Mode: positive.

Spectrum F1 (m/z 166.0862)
m/z 92.032 (3), m/z 120.080 (100) C8H10N+ (loss of CH2O2), m/z 120.118 (6), m/z 130.823 (5), m/z 130.856 (6), m/z 130.885 (6), m/z 130.898 (5), m/z 130.916 (3), m/z 130.986 (5), m/z 142.952 (3)
What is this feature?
Likely formula C9H11NO2 ([M+H]+, ion C9H12NO2+). (p = 0.95). RT 255 s.
Ranked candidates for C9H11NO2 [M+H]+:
- Phenylalanine, NC(Cc1ccccc1)C(=O)O, p=11%
- none of these, p=89%

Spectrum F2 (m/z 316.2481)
m/z 130.867 (9), m/z 130.893 (15), m/z 130.937 (9), m/z 130.948 (9), m/z 130.973 (8), m/z 143.041 (7), m/z 155.142 (11) C10H19O+, m/z 195.794 (9), m/z 200.209 (15), m/z 257.175 (100) C14H25O4+ (loss of C3H9N)
Best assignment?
The ion is C17H34NO4+. (p = 0.96). RT 518 s.

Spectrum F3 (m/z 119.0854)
m/z 54.894 (7), m/z 70.921 (8), m/z 85.049 (5), m/z 91.054 (100) C7H7+ (loss of C2H4), m/z 94.907 (6), m/z 104.870 (6)
Which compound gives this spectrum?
The ion is C9H11+. (p = 1.00). RT 412 s.

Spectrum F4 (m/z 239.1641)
m/z 123.080 (8) C8H11O+, m/z 130.825 (5), m/z 130.859 (7), m/z 155.106 (5) C9H15O2+ (loss of C5H8O), m/z 175.147 (6) C13H19+ (loss of CH2O2 + H2O), m/z 195.138 (18) C12H19O2+ (loss of C2H4O), m/z 200.211 (7), m/z 203.143 (10) C14H19O+ (loss of 2 H2O), m/z 221.118 (15), m/z 221.153 (100) C14H21O2+ (loss of H2O)
Identity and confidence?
The ion is C14H23O3+. (p = 0.99). RT 426 s.

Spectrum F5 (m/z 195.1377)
m/z 83.049 (10) C5H7O+, m/z 111.044 (11) C6H7O2+ (loss of C6H12), m/z 130.940 (7), m/z 133.101 (9) C10H13+ (loss of C2H6O2), m/z 135.116 (38) C10H15+ (loss of C2H4O2), m/z 139.075 (7) C8H11O2+ (loss of C4H8), m/z 149.132 (17) C11H17+ (loss of CH2O2), m/z 159.117 (26) C12H15+ (loss of 2 H2O), m/z 167.143 (13) C11H19O+ (loss of CO), m/z 177.127 (100) C12H17O+ (loss of H2O)
Identity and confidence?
The ion is C12H19O2+. (p = 1.00). RT 440 s.

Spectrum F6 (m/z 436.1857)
m/z 200.213 (16), m/z 246.145 (42) C10H20N3O4+, m/z 270.054 (20) C12H14O5S+•, m/z 288.065 (26), m/z 305.091 (48) C10H17N4O5S+, m/z 341.084 (27), m/z 341.125 (28), m/z 343.017 (19), m/z 418.175 (50) C16H28N5O6S+ (loss of H2O), m/z 419.158 (100) C16H27N4O7S+ (loss of NH3)
What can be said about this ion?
Likely formula C16H29N5O7S ([M+H]+, ion C16H30N5O7S+). Likely class: Polypeptides. (p = 0.92). RT 119 s.
Ranked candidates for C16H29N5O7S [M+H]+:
- CC(C)CC(NC(=O)C(CC(N)=O)NC(=O)C(CO)NC(=O)C(N)CS)C(=O)O (in silico), p=6%
- CCC(C)C(NC(=O)C(CC(N)=O)NC(=O)C(CO)NC(=O)C(N)CS)C(=O)O (in silico), p=4%
- none of these, p=90%

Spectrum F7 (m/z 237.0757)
m/z 85.028 (93) C4H5O2+, m/z 107.049 (33) C7H7O+, m/z 120.092 (15), m/z 130.835 (18), m/z 130.876 (15), m/z 145.064 (29) C10H9O+ (loss of C2H4O4), m/z 163.075 (51) C10H11O2+ (loss of C2H2O3), m/z 191.070 (100) C11H11O3+ (loss of CH2O2), m/z 195.065 (41) C10H11O4+ (loss of C2H2O), m/z 200.209 (21)
Best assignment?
Likely formula C12H12O5 ([M+H]+, ion C12H13O5+). (p = 0.96). RT 227 s.
Ranked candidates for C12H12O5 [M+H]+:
- Radicinin, CC=Cc1cc2c(c(=O)o1)C(=O)C(O)C(C)O2, p=27%
- BSM3, CC1(O)CC(=O)c2c(CC(=O)O)cccc2O1, p=5%
- none of these, p=68%

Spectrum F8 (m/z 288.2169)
m/z 85.028 (29) C4H5O2+, m/z 127.111 (8) C8H15O+, m/z 130.855 (12), m/z 130.886 (7), m/z 130.897 (8), m/z 130.919 (8), m/z 178.069 (7), m/z 200.209 (13), m/z 203.070 (22), m/z 229.143 (100) C12H21O4+ (loss of C3H9N)
Best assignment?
The ion is C15H30NO4+. Likely class: Fatty Acyls. (p = 1.00). RT 440 s.

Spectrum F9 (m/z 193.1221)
m/z 105.070 (22) C8H9+ (loss of C4H8O2), m/z 130.838 (18), m/z 130.892 (14), m/z 131.084 (12) C10H11+ (loss of C2H6O2), m/z 133.064 (56) C9H9O+ (loss of C3H8O), m/z 133.101 (70) C10H13+ (loss of C2H4O2), m/z 147.117 (19) C11H15+ (loss of CH2O2), m/z 161.059 (16), m/z 165.091 (56) C10H13O2+ (loss of C2H4), m/z 175.111 (100) C12H15O+ (loss of H2O)
Annotation?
The ion is C12H17O2+. (p = 0.99). RT 497 s.

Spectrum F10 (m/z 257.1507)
m/z 84.044 (4), m/z 111.080 (5) C7H11O+, m/z 128.107 (5) C7H14NO+, m/z 129.065 (13) C5H9N2O2+, m/z 130.050 (20) C5H8NO3+, m/z 147.076 (8) C5H11N2O3+, m/z 211.143 (3), m/z 212.128 (11) C11H18NO3+ (loss of CH3NO), m/z 239.138 (9) C12H19N2O3+ (loss of H2O), m/z 240.123 (100) C12H18NO4+ (loss of NH3)
Best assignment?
Likely formula C12H20N2O4 ([M+H]+, ion C12H21N2O4+). Likely class: Carboxylic acids and derivatives. (p = 0.94). RT 344 s.

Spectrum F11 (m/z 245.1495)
m/z 93.859 (4), m/z 129.066 (49) C5H9N2O2+, m/z 130.049 (61) C5H8NO3+, m/z 130.901 (4), m/z 143.029 (6), m/z 147.076 (21) C5H11N2O3+ (loss of C6H10O), m/z 195.782 (4), m/z 200.211 (6), m/z 227.139 (31) C11H19N2O3+ (loss of H2O), m/z 228.123 (100) C11H18NO4+ (loss of NH3)
Identity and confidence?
Likely formula C11H20N2O4 ([M+H]+, ion C11H21N2O4+). Likely class: Carboxylic acids and derivatives. (p = 0.97). RT 321 s.
Ranked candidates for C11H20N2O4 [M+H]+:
- isocaproylglutamine, CC(C)CCC(=O)NC(CCC(N)=O)C(=O)O, p=8%
- hexanoylglutamine, CCCCCC(=O)NC(CCC(N)=O)C(=O)O, p=7%
- none of these, p=85%

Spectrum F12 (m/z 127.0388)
m/z 53.038 (8) C4H5+ (loss of C2H2O3), m/z 71.049 (62) C4H7O+ (loss of C2O2), m/z 81.033 (19) C5H5O+ (loss of CH2O2), m/z 85.028 (19) C4H5O2+ (loss of C2H2O), m/z 94.884 (8), m/z 98.984 (11), m/z 99.044 (100) C5H7O2+ (loss of CO), m/z 109.028 (15) C6H5O2+ (loss of H2O), m/z 109.065 (8), m/z 120.087 (8)
Identity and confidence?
The ion is C6H7O3+. (p = 0.98). RT 107 s.

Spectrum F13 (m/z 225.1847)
m/z 54.893 (7), m/z 70.921 (8), m/z 130.848 (10), m/z 130.890 (10), m/z 130.924 (10), m/z 130.943 (9), m/z 165.164 (7) C12H21+ (loss of C2H4O2), m/z 189.164 (15) C14H21+ (loss of 2 H2O), m/z 200.211 (10), m/z 207.174 (100) C14H23O+ (loss of H2O)
Annotation?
The ion is C14H25O2+. (p = 0.92). RT 519 s.
Ranked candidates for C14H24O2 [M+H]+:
- 1,3,7,11-tetramethyl-2-oxatricyclo[5.3.1.04,8]undecan-3-ol, CC1C2(C)CCC3C(CCC31C)C(C)(O)O2, p=7%
- 8-butyl-4-methyl-1-oxaspiro[4.5]decan-2-one, CCCCC1CCC2(CC1)OC(=O)CC2C, p=4%
- 5-(4-tert-butylcyclohexyl)oxolan-2-one, CC(C)(C)C1CCC(C2CCC(=O)O2)CC1, p=3%
- none of these, p=86%

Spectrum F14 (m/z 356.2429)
m/z 130.838 (15), m/z 135.117 (40) C10H15+, m/z 153.128 (19), m/z 195.137 (100) C12H19O2+, m/z 200.210 (16), m/z 213.076 (24) C10H13O5+, m/z 270.242 (11) C16H32NO2+ (loss of C3H2O3), m/z 297.170 (43) C16H25O5+ (loss of C3H9N), m/z 341.114 (48), m/z 343.007 (14)
What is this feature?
The ion is C19H34NO5+. (p = 0.93). RT 456 s.

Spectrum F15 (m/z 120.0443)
m/z 54.901 (13), m/z 70.921 (11), m/z 71.981 (8), m/z 78.917 (5), m/z 91.953 (6), m/z 92.049 (100) C6H6N+ (loss of CO), m/z 93.860 (5), m/z 93.874 (6), m/z 94.888 (10), m/z 104.909 (5)
Annotation?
Likely formula C7H5NO ([M+H]+, ion C7H6NO+). (p = 0.91). RT 206 s.
Ranked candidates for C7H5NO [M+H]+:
- 2-Hydroxybenzonitrile, N#Cc1ccccc1O, p=17%
- Anthranil, c1ccc2nocc2c1, p=10%
- 4-Hydroxybenzonitrile, N#Cc1ccc(O)cc1, p=5%
- none of these, p=68%

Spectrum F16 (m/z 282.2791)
m/z 109.101 (6) C8H13+, m/z 123.116 (6) C9H15+, m/z 135.116 (9) C10H15+, m/z 149.132 (11) C11H17+, m/z 163.148 (12), m/z 177.163 (10), m/z 191.179 (8), m/z 200.206 (6), m/z 247.241 (97) C18H31+ (loss of H2O + NH3), m/z 265.252 (100) C18H33O+ (loss of NH3)
What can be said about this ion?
The ion is C18H36NO+. (p = 1.00). RT 648 s.

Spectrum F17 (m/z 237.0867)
m/z 120.091 (6), m/z 130.848 (7), m/z 130.879 (8), m/z 130.935 (10), m/z 131.030 (6), m/z 132.987 (8), m/z 146.060 (100) C9H8NO+ (loss of C2H5NO3), m/z 172.932 (6), m/z 200.217 (9), m/z 219.076 (17) C11H11N2O3+ (loss of H2O)
Annotation?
The ion is C11H13N2O4+. (p = 0.91). RT 85 s.
Ranked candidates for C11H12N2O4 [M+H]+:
- Formylkynurenine, NC(CC(=O)c1ccccc1NC=O)C(=O)O, p=9%
- 3-(3-hydroxy-2-oxo-2,3-dihydro-1H-indol-3-yl)-alanine, NC(CC1(O)C(=O)Nc2ccccc21)C(=O)O, p=4%
- none of these, p=87%

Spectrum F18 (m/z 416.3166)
m/z 130.875 (9), m/z 200.208 (9), m/z 270.214 (7), m/z 280.191 (7), m/z 323.273 (72) C24H35+ (loss of C2H7NO3), m/z 341.135 (8), m/z 341.174 (24), m/z 341.284 (100) C24H37O+ (loss of C2H5NO2), m/z 343.018 (8), m/z 352.931 (8)
Annotation?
The ion is C26H42NO3+. Likely class: Steroids and steroid derivatives. (p = 0.97). RT 562 s.

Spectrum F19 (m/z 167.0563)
m/z 120.086 (9), m/z 124.050 (100) C5H6N3O+ (loss of HNCO), m/z 130.831 (6), m/z 130.848 (8), m/z 130.868 (7), m/z 130.896 (7), m/z 130.911 (7), m/z 130.931 (6), m/z 142.061 (21), m/z 150.030 (23) C6H4N3O2+ (loss of NH3)
What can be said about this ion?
Likely formula C6H6N4O2 ([M+H]+, ion C6H7N4O2+). (p = 0.99). RT 94 s.
Ranked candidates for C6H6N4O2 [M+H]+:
- 9-Methylxanthine, Cn1cnc2c(=O)[nH]c(=O)[nH]c21, p=24%
- O=c1[nH]c(=O)c2c([nH]1)=NCCN=2 (in silico), p=4%
- 3-Methylxanthine, Cn1c(=O)[nH]c(=O)c2[nH]cnc21, p=4%
- none of these, p=68%

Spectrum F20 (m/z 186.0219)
m/z 112.021 (21) C5H6NS+ (loss of C2H2O3), m/z 120.087 (16), m/z 124.039 (21) C6H6NO2+ (loss of CH2OS), m/z 130.827 (15), m/z 140.016 (45) C6H6NOS+ (loss of CH2O2), m/z 158.027 (100) C6H8NO2S+ (loss of CO)
Best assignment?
The ion is C7H8NO3S+. (p = 1.00). RT 159 s.

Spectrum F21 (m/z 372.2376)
m/z 130.840 (15), m/z 130.894 (14), m/z 147.116 (21) C11H15+, m/z 193.122 (40) C12H17O2+, m/z 200.212 (17), m/z 211.132 (100) C12H19O3+, m/z 229.143 (62) C12H21O4+, m/z 270.222 (15), m/z 295.154 (15) C16H23O5+ (loss of C3H11NO), m/z 341.110 (47)
Annotation?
The ion is C19H34NO6+. (p = 0.91). RT 379 s.

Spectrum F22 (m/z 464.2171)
m/z 159.113 (8) C7H15N2O2+, m/z 187.107 (7) C8H15N2O3+, m/z 200.209 (6), m/z 260.106 (52) C10H18N3O3S+, m/z 261.090 (35) C10H17N2O4S+, m/z 278.116 (100) C10H20N3O4S+, m/z 315.166 (70) C13H23N4O5+, m/z 341.112 (11) C10H21N4O7S+, m/z 446.207 (13) C18H32N5O6S+ (loss of H2O), m/z 447.140 (8)
Annotation?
Likely formula C18H33N5O7S ([M+H]+, ion C18H34N5O7S+). (p = 0.94). RT 250 s.

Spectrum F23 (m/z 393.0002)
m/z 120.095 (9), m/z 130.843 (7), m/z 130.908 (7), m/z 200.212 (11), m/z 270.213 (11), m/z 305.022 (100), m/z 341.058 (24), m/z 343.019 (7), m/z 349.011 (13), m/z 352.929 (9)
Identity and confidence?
Unassigned. RT 162 s.

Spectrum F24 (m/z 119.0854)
m/z 54.905 (4), m/z 70.921 (6), m/z 87.910 (4), m/z 91.054 (100) C7H7+ (loss of C2H4), m/z 94.897 (4), m/z 103.118 (3)
Annotation?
The ion is C9H11+. (p = 1.00). RT 335 s.

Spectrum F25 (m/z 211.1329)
m/z 121.101 (8) C9H13+ (loss of C3H6O3), m/z 130.837 (11), m/z 130.913 (11), m/z 130.957 (8), m/z 147.116 (100) C11H15+ (loss of CH2O2 + H2O), m/z 165.127 (77) C11H17O+ (loss of CH2O2), m/z 175.111 (11) C12H15O+ (loss of 2 H2O), m/z 183.139 (10), m/z 193.122 (15) C12H17O2+ (loss of H2O), m/z 200.211 (17)
What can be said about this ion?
The ion is C12H19O3+. (p = 0.99). RT 481 s.

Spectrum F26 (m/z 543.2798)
m/z 200.209 (11), m/z 271.205 (15) C19H27O+, m/z 331.226 (100) C21H31O3+, m/z 341.087 (31), m/z 343.013 (11), m/z 349.237 (30) C21H33O4+, m/z 466.880 (17), m/z 489.248 (27) C27H37O8+ (loss of 3 H2O), m/z 507.258 (46) C27H39O9+ (loss of 2 H2O), m/z 525.268 (44) C27H41O10+ (loss of H2O)
Annotation?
The ion is C27H43O11+. (p = 0.99). RT 419 s.
Ranked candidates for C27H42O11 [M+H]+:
- Cortolone-3-glucuronide, CC12CC(OC3OC(C(=O)O)C(O)C(O)C3O)CCC1CCC1C2C(=O)CC2(C)C1CCC2(O)C(O)CO, p=28%
- CC12CCC(OC3OC(C(=O)O)C(O)C(O)C3O)CC1CCC1C2C(=O)CC2(C)C1CCC2(O)C(O)CO, p=17%
- none of these, p=55%

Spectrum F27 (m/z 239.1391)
m/z 130.852 (3), m/z 134.096 (100) C9H12N+, m/z 162.090 (2), m/z 176.108 (2), m/z 179.117 (5) C10H15N2O+ (loss of C2H4O2), m/z 193.133 (8) C11H17N2O+ (loss of CH2O2), m/z 197.128 (49) C10H17N2O2+ (loss of C2H2O), m/z 200.212 (4), m/z 203.117 (3), m/z 221.128 (33) C12H17N2O2+ (loss of H2O)
Best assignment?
Likely formula C12H18N2O3 ([M+H]+, ion C12H19N2O3+). Likely class: Carboxylic acids and derivatives. (p = 0.93). RT 368 s.
Ranked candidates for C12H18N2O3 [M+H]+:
- CC(=O)NC(CCCCn1cccc1)C(=O)O (in silico), p=18%
- none of these, p=82%

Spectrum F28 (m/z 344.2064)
m/z 119.085 (9) C9H11+, m/z 137.096 (19) C9H13O+, m/z 155.107 (4), m/z 165.091 (11) C10H13O2+, m/z 183.101 (4), m/z 203.107 (5), m/z 221.117 (4), m/z 239.128 (100) C13H19O4+, m/z 267.123 (70) C14H19O5+ (loss of C3H11NO), m/z 285.133 (14) C14H21O6+ (loss of C3H9N)
What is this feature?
The ion is C17H30NO6+. (p = 0.98). RT 339 s.

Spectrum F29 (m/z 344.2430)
m/z 81.069 (28) C6H9+, m/z 123.116 (100) C9H15+, m/z 130.888 (10), m/z 141.127 (71) C9H17O+, m/z 183.137 (19) C11H19O2+, m/z 200.212 (13), m/z 201.148 (17) C11H21O3+, m/z 270.192 (12), m/z 285.169 (73) C15H25O5+ (loss of C3H9N), m/z 341.124 (33)
Which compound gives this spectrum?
The ion is C18H34NO5+. (p = 1.00). RT 452 s.

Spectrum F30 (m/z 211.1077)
m/z 70.065 (17) C4H8N+, m/z 86.060 (10) C4H8NO+, m/z 165.066 (100) C8H9N2O2+ (loss of C2H6O)
Which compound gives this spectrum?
Likely formula C10H14N2O3 ([M+H]+, ion C10H15N2O3+). Likely class: Carboxylic acids and derivatives. (p = 0.92). RT 120 s.
Ranked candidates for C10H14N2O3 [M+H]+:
- Cyclic-Pro-hyp, O=C1C2CC(O)CN2C(=O)C2CCCN12, p=37%
- C=CCC1C(=O)N2CCCC2C(=O)N1O, p=5%
- none of these, p=58%

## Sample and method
Species: Homo sapiens
Instrument: LTQ Orbitrap
This injection: method: positive ionization, DDA, LTQ Orbitrap; treatment: blueberry (Vaccinium corymbosum) supplement; time: 24 h; material: urine
Study: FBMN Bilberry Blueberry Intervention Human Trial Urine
